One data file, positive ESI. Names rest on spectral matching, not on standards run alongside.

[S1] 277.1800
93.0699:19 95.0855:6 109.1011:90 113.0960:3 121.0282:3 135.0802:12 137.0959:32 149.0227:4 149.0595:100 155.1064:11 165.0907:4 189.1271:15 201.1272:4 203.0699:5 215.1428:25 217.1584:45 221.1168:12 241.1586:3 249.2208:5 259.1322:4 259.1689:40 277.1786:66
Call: Ion formula C17H25O3+; adduct and structure open. Retention 9.3 min.
Peak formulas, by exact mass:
93.0699: C7H9+
95.0855: C7H11+
109.1011: C8H13+
135.0802: C9H11O+
137.0959: C9H13O+
149.0595: C9H9O2+
155.1064: C9H15O2+
189.1271: C13H17O+
215.1428: C15H19O+
217.1584: C15H21O+
221.1168: C13H17O3+
259.1689: C17H23O2+
277.1786: precursor

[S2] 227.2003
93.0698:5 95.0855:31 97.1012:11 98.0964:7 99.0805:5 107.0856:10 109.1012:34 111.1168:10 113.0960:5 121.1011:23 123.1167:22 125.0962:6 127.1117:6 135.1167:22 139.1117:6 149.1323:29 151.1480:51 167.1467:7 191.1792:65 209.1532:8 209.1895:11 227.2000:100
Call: Likely formula C14H26O2 ([M+H]+, ion C14H27O2+). Retention 9.3 min.
Peak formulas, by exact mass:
93.0698: C7H9+
95.0855: C7H11+
97.1012: C7H13+
99.0805: C6H11O+
107.0856: C8H11+
109.1012: C8H13+
111.1168: C8H15+
113.0960: C7H13O+
121.1011: C9H13+
123.1167: C9H15+
125.0962: C8H13O+
127.1117: C8H15O+
139.1117: C9H15O+
149.1323: C11H17+
151.1480: C11H19+
191.1792: C14H23+
209.1895: C14H25O+
227.2000: precursor

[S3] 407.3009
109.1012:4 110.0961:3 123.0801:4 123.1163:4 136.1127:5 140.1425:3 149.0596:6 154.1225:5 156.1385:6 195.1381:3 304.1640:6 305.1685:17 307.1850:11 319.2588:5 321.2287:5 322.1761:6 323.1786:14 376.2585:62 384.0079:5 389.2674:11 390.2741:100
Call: Best ion formula, uncertain: C22H39N4O3+. Retention 9.5 min.
Peak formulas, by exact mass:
109.1012: C8H13+
123.1163: C9H15+
136.1127: C9H14N+
149.0596: C9H9O2+
154.1225: C9H16NO+
156.1385: C9H18NO+
321.2287: C17H29N4O2+
376.2585: C21H34N3O3+
389.2674: C22H35N3O3+•
390.2741: C22H36N3O3+

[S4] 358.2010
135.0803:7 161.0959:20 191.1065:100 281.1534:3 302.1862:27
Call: Ion formula C21H28NO4+; adduct and structure open. Class: Benzene and substituted derivatives. Retention 9.6 min.
Peak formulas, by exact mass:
135.0803: C9H11O+
161.0959: C11H13O+
191.1065: C12H15O2+
302.1862: C19H26O3+•

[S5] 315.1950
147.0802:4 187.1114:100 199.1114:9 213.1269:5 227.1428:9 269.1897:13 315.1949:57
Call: [M+H]+ of 1,4a-dimethyl-9-oxo-7-propan-2-yl-3,4,10,10a-tetrahydro-2H-phenanthrene-1-carboxylic acid (C20H26O3); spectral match. OC(=O)C1(C)CCCC2(C)c3ccc(C(C)C)cc3C(=O)CC12. Retention 9.9 min.
Peak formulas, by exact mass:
147.0802: C10H11O+
187.1114: C13H15O+
199.1114: C14H15O+
213.1269: C15H17O+
227.1428: C16H19O+
269.1897: C19H25O+
315.1949: precursor

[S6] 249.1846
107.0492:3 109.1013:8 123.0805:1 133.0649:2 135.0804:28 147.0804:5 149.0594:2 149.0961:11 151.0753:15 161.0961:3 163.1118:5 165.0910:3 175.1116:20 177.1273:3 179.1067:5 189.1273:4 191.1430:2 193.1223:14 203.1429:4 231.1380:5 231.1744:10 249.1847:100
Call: Ion formula C16H25O2+; adduct and structure open. Retention 9.9 min.
Peak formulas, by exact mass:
107.0492: C7H7O+
109.1013: C8H13+
123.0805: C8H11O+
133.0649: C9H9O+
135.0804: C9H11O+
147.0804: C10H11O+
149.0594: C9H9O2+
149.0961: C10H13O+
151.0753: C9H11O2+
161.0961: C11H13O+
163.1118: C11H15O+
165.0910: C10H13O2+
175.1116: C12H15O+
177.1273: C12H17O+
179.1067: C11H15O2+
189.1273: C13H17O+
191.1430: C13H19O+
193.1223: C12H17O2+
203.1429: C14H19O+
231.1744: C16H23O+
249.1847: precursor

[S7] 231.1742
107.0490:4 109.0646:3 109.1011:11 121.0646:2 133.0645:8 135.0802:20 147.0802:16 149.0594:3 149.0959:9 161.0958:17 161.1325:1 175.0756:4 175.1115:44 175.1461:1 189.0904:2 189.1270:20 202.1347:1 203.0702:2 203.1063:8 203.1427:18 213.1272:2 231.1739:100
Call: Ion formula C16H23O+; adduct and structure open. Retention 10.1 min.
Peak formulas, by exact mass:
107.0490: C7H7O+
109.0646: C7H9O+
109.1011: C8H13+
121.0646: C8H9O+
133.0645: C9H9O+
135.0802: C9H11O+
147.0802: C10H11O+
149.0959: C10H13O+
161.0958: C11H13O+
175.1115: C12H15O+
189.1270: C13H17O+
203.1427: C14H19O+
231.1739: precursor

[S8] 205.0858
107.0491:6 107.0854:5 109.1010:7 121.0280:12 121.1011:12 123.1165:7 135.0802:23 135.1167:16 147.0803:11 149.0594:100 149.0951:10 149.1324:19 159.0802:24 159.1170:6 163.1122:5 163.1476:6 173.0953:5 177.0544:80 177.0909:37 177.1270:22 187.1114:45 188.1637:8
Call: Ion formula C12H13O3+; adduct and structure open. Retention 10.2 min.
Peak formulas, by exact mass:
107.0491: C7H7O+
107.0854: C8H11+
121.0280: C7H5O2+
121.1011: C9H13+
135.0802: C9H11O+
147.0803: C10H11O+
149.0594: C9H9O2+
149.0951: C10H13O+
159.0802: C11H11O+
177.0544: C10H9O3+
177.0909: C11H13O2+

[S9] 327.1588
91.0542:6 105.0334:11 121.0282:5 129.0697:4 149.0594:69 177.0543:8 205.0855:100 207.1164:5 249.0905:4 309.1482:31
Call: Ion formula C20H23O4+; adduct and structure open. Class: Organooxygen compounds. Retention 10.2 min.
Peak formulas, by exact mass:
91.0542: C7H7+
105.0334: C7H5O+
121.0282: C7H5O2+
149.0594: C9H9O2+
177.0543: C10H9O3+
205.0855: C12H13O3+
207.1164: C16H15+
249.0905: C17H13O2+
309.1482: C20H21O3+

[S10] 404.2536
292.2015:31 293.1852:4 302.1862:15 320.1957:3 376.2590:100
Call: Best ion formula, uncertain: C22H34N3O4+. Retention 10.4 min.
Peak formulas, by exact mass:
292.2015: C16H26N3O2+
302.1862: C17H24N3O2+
376.2590: C21H34N3O3+

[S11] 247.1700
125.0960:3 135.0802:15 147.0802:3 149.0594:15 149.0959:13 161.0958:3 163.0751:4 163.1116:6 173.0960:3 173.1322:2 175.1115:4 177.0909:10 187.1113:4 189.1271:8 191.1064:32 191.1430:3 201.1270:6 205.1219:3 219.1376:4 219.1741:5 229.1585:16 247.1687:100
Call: Ion formula C16H23O2+; adduct and structure open. Retention 10.5 min.
Peak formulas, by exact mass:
125.0960: C8H13O+
135.0802: C9H11O+
147.0802: C10H11O+
149.0594: C9H9O2+
149.0959: C10H13O+
161.0958: C11H13O+
163.0751: C10H11O2+
163.1116: C11H15O+
173.0960: C12H13O+
173.1322: C13H17+
175.1115: C12H15O+
177.0909: C11H13O2+
187.1113: C13H15O+
189.1271: C13H17O+
191.1064: C12H15O2+
191.1430: C13H19O+
201.1270: C14H17O+
205.1219: C13H17O2+
219.1376: C14H19O2+
219.1741: C15H23O+
229.1585: C16H21O+
247.1687: precursor

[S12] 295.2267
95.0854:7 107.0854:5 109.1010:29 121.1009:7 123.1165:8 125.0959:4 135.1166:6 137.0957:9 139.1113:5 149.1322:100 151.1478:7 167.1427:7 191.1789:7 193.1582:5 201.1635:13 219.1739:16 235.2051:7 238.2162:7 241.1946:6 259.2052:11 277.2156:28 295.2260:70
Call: Ion formula C18H31O3+; adduct and structure open. Retention 10.5 min.
Peak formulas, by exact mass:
95.0854: C7H11+
107.0854: C8H11+
109.1010: C8H13+
121.1009: C9H13+
123.1165: C9H15+
125.0959: C8H13O+
135.1166: C10H15+
137.0957: C9H13O+
139.1113: C9H15O+
149.1322: C11H17+
151.1478: C11H19+
167.1427: C11H19O+
191.1789: C14H23+
193.1582: C13H21O+
201.1635: C15H21+
219.1739: C15H23O+
235.2051: C16H27O+
241.1946: C18H25+
259.2052: C18H27O+
277.2156: C18H29O2+
295.2260: precursor

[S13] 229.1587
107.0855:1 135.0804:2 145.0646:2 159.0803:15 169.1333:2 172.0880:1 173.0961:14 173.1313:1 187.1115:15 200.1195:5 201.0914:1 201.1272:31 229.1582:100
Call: Ion formula C16H21O+; adduct and structure open. Retention 10.7 min.
Peak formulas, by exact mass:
107.0855: C8H11+
135.0804: C9H11O+
145.0646: C10H9O+
159.0803: C11H11O+
173.0961: C12H13O+
187.1115: C13H15O+
200.1195: C14H16O+•
201.1272: C14H17O+
229.1582: precursor

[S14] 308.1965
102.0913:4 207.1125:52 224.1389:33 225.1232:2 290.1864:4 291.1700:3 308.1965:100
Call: Ion formula C16H26N3O3+; adduct and structure open. Retention 10.9 min.
Peak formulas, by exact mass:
102.0913: C5H12NO+
207.1125: C11H15N2O2+
224.1389: C11H18N3O2+
290.1864: C16H24N3O2+
291.1700: C16H23N2O3+
308.1965: precursor

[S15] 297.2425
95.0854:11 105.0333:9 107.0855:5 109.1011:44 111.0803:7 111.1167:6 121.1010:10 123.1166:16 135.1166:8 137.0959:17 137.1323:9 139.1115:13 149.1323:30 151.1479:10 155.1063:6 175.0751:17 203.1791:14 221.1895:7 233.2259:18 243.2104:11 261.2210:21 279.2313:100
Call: Likely formula C18H32O3 ([M+H]+, ion C18H33O3+). Retention 11.2 min.
Peak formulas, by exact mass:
95.0854: C7H11+
105.0333: C7H5O+
107.0855: C8H11+
109.1011: C8H13+
111.0803: C7H11O+
111.1167: C8H15+
121.1010: C9H13+
123.1166: C9H15+
135.1166: C10H15+
137.0959: C9H13O+
137.1323: C10H17+
139.1115: C9H15O+
149.1323: C11H17+
151.1479: C11H19+
155.1063: C9H15O2+
203.1791: C15H23+
221.1895: C15H25O+
233.2259: C17H29+
243.2104: C18H27+
261.2210: C18H29O+
279.2313: C18H31O2+

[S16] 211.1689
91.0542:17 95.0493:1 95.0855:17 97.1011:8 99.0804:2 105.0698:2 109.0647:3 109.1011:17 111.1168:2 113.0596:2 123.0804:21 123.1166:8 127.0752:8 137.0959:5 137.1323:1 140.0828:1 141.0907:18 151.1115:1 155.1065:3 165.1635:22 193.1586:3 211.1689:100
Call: Likely formula C13H22O2 ([M+H]+, ion C13H23O2+). Retention 11.2 min.
Peak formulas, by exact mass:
91.0542: C7H7+
95.0493: C6H7O+
95.0855: C7H11+
97.1011: C7H13+
99.0804: C6H11O+
105.0698: C8H9+
109.0647: C7H9O+
109.1011: C8H13+
111.1168: C8H15+
113.0596: C6H9O2+
123.0804: C8H11O+
123.1166: C9H15+
127.0752: C7H11O2+
137.0959: C9H13O+
137.1323: C10H17+
141.0907: C8H13O2+
151.1115: C10H15O+
155.1065: C9H15O2+
165.1635: C12H21+
193.1586: C13H21O+
211.1689: precursor
Ranked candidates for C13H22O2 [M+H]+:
0.18 2-heptyl-3,4-dimethyl-2H-furan-5-one, CCCCCCCC1OC(=O)C(C)=C1C
0.07 5-methyl-3-(5-methylheptyl)furan-2(5H)-one, CCC(C)CCCCC1=CC(C)OC1=O
0.75 none of these

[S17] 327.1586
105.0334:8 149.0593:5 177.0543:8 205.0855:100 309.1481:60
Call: Likely formula C20H22O4 ([M+H]+, ion C20H23O4+). Retention 11.2 min.
Peak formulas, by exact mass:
105.0334: C7H5O+
149.0593: C9H9O2+
177.0543: C10H9O3+
205.0855: C12H13O3+
309.1481: C20H21O3+
Ranked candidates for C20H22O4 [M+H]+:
0.21 CCOc1ccc(C(=O)CCC(=O)c2ccc(OCC)cc2)cc1 (in silico)
0.79 none of these

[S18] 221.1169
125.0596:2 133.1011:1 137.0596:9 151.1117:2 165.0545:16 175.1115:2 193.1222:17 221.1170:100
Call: Ion formula C13H17O3+; adduct and structure open. Retention 11.4 min.
Peak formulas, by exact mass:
125.0596: C7H9O2+
133.1011: C10H13+
137.0596: C8H9O2+
151.1117: C10H15O+
165.0545: C9H9O3+
175.1115: C12H15O+
193.1222: C12H17O2+
221.1170: precursor

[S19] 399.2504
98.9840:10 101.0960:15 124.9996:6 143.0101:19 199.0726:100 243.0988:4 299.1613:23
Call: [M+H]+ of Tri(butoxyethyl)phosphate (C18H39O7P); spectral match. CCCCOCCOP(=O)(OCCOCCCC)OCCOCCCC. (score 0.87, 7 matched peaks). Retention 11.5 min.
Peak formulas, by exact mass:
98.9840: H4O4P+
101.0960: C6H13O+ (*CCOCCCC)
124.9996: C2H6O4P+
143.0101: C2H8O5P+
199.0726: C6H16O5P+
243.0988: C8H20O6P+
299.1613: C12H28O6P+ (*OP(=O)(OCCOCCCC)OCCOCCCC)

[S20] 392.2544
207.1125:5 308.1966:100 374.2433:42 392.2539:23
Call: Likely formula C21H33N3O4 ([M+H]+, ion C21H34N3O4+). Retention 11.7 min.
Peak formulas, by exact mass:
207.1125: C11H15N2O2+
308.1966: C16H26N3O3+
374.2433: C21H32N3O3+
392.2539: precursor
Ranked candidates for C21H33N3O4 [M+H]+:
0.04 CC(C)(C)C(=O)Nc1cc(NC(=O)C(C)(C)C)c(O)c(NC(=O)C(C)(C)C)c1 (in silico)
0.04 CC(C)CC(=O)Nc1cc(NC(=O)CC(C)C)c(O)c(NC(=O)CC(C)C)c1 (in silico)
0.03 CCCCC(=O)Nc1cc(NC(=O)CCCC)c(O)c(NC(=O)CCCC)c1 (in silico)
0.89 none of these

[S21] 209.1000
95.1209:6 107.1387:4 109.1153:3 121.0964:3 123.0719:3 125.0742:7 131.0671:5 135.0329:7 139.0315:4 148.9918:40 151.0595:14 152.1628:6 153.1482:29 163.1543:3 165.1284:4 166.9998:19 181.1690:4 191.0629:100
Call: Unassigned. Retention 11.8 min.

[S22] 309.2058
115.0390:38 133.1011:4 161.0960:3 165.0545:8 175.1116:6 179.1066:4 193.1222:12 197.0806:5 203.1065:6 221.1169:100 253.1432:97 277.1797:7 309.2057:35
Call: Ion formula C18H29O4+; adduct and structure open. Retention 11.9 min.
Peak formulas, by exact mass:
115.0390: C5H7O3+
133.1011: C10H13+
165.0545: C9H9O3+
175.1116: C12H15O+
193.1222: C12H17O2+
197.0806: C10H13O4+
221.1169: C13H17O3+
253.1432: C14H21O4+
277.1797: C17H25O3+
309.2057: precursor

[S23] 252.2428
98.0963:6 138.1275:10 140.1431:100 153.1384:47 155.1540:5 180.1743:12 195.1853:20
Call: Likely formula C15H29N3 ([M+H]+, ion C15H30N3+). Retention 12.2 min.
Peak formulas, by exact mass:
98.0963: C6H12N+
138.1275: C9H16N+
140.1431: C9H18N+
153.1384: C9H17N2+
155.1540: C9H19N2+
180.1743: C12H22N+
195.1853: C12H23N2+

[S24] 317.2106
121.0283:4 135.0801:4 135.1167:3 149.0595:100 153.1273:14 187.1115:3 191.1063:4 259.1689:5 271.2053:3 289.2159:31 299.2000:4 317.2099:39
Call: Ion formula C20H29O3+; adduct and structure open. Retention 12.2 min.
Peak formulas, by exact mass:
135.0801: C9H11O+
149.0595: C9H9O2+
153.1273: C10H17O+
259.1689: C17H23O2+
289.2159: C19H29O2+
317.2099: precursor

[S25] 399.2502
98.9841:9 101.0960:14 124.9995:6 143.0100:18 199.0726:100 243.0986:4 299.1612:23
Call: Putatively Tri(butoxyethyl)phosphate (C18H39O7P, [M+H]+): C(COCCCC)OP(=O)(OCCOCCCC)OCCOCCCC. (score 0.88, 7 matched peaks). Retention 12.6 min.
Peak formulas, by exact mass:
98.9841: H4O4P+
101.0960: C6H13O+ (*CCOCCCC)
124.9995: C2H6O4P+
143.0100: C2H8O5P+
199.0726: C6H16O5P+
243.0986: C8H20O6P+
299.1612: C12H28O6P+ (*OP(=O)(OCCOCCCC)OCCOCCCC)

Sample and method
Species: Homo sapiens
Instrument: LTQ Orbitrap Velos
Treatment: icMERS-CoV infection
Extract: MPLEx chloroform/methanol, organic phase
Time: 0 h
Material: primary human airway epithelial cells
Method: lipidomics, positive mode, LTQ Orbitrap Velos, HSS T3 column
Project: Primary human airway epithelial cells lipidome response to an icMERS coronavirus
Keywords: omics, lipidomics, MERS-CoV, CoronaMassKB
